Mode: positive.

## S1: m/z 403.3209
81.070 (82, C6H9+), 135.117 (79, C10H15+), 147.115 (80), 149.130 (69), 151.112 (103, C10H15O+), 155.106 (85, C9H15O2+), 161.133 (133, C12H17+), 184.090 (43), 187.150 (52), 201.161 (56), 229.190 (71), 235.167 (64, C15H23O2+), 249.187 (57), 339.264 (42), 385.311 (999, C26H41O2+), 386.312 (152), 389.254 (43), 390.277 (46)
Composition C26H43O3+; not identified further. Estimated probability 0.99. Observed at 459 s.

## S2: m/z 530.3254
104.105 (37), 117.070 (31), 216.065 (28), 358.309 (22), 389.304 (999, C25H41O3+), 390.308 (207), 391.310 (50), 426.195 (21), 480.354 (22), 527.311 (33), 528.316 (37), 530.321 (223, C27H49NO7P+ (precursor))
[M+H]+ of LPE 22:4, C27H48NO7P (rule-based lipid annotation). Observed at 467 s.

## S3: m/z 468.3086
85.104 (38), 117.091 (36), 155.010 (55, C3H8O5P+), 198.052 (51, C5H13NO5P+), 216.064 (46), 296.294 (75, C19H38NO+), 307.251 (46), 327.197 (49), 327.287 (999, C20H39O3+), 328.294 (267), 348.142 (38), 407.262 (103), 408.738 (37), 416.259 (50), 426.196 (46), 450.300 (322, C22H45NO6P+), 466.274 (62), 468.307 (978, C22H47NO7P+ (precursor))
Lipid: LPE 17:0 (C22H46NO7P, [M+H]+). Observed at 469 s.

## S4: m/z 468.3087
138.067 (94), 276.037 (88), 296.266 (83), 313.274 (148, C19H37O3+), 326.710 (91), 327.287 (999, C20H39O3+), 328.286 (172, C19H38NO3+), 353.192 (125), 366.121 (107), 407.254 (226, C20H40O6P+), 423.203 (94), 448.805 (91), 450.298 (242, C22H45NO6P+), 452.290 (101), 458.203 (88), 466.248 (154), 466.362 (107), 468.308 (843, C22H47NO7P+ (precursor))
Fragments are those of a lysophosphatidylethanolamine. Mass fits LPE 17:0, C22H46NO7P, as [M+H]+. The spectrum gives chain length, not branching or attachment site. Observed at 471 s.

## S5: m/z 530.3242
119.083 (38), 137.100 (27), 198.967 (29), 292.888 (31), 315.267 (32, C22H35O+), 358.309 (29, C24H40NO+), 389.304 (270, C25H41O3+), 390.309 (97), 391.314 (32), 412.343 (30, C24H46NO4+), 419.087 (27), 433.180 (28), 449.147 (29), 512.315 (225, C27H47NO6P+), 513.308 (49), 528.367 (46), 528.441 (29), 530.323 (999, C27H49NO7P+ (precursor))
Fragments are those of a lysophosphatidylethanolamine. Mass fits LPE 22:4, C27H48NO7P, as [M+H]+. Observed at 472 s.

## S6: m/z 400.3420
85.029 (176, C4H5O2+), 86.033 (6), 143.010 (5), 144.101 (15, C7H14NO2+), 239.234 (7), 299.159 (9), 341.270 (31, C20H37O4+), 342.272 (11), 400.342 (999, C23H46NO4+ (precursor))
CAR 16:0, C23H45NO4, [M+H]+; acylcarnitine by its class-specific fragments. Observed at 473 s.

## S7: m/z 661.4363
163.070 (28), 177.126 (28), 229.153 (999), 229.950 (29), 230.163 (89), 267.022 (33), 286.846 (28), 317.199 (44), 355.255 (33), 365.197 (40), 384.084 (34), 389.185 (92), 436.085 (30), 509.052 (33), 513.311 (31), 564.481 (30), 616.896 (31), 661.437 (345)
Not annotated. Observed at 474 s.

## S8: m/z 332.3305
117.069 (27), 119.085 (729, C9H11+), 120.089 (51), 212.237 (115, C14H30N+), 213.241 (19), 282.315 (24), 312.325 (156), 313.329 (69), 330.336 (254), 332.331 (999, C23H42N+ (precursor))
Composition C23H42N+; not identified further. Class: Benzene and substituted derivatives. Estimated probability 0.97. Observed at 476 s.

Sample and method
Species: Mus musculus
Acquired on: maXis
Preparation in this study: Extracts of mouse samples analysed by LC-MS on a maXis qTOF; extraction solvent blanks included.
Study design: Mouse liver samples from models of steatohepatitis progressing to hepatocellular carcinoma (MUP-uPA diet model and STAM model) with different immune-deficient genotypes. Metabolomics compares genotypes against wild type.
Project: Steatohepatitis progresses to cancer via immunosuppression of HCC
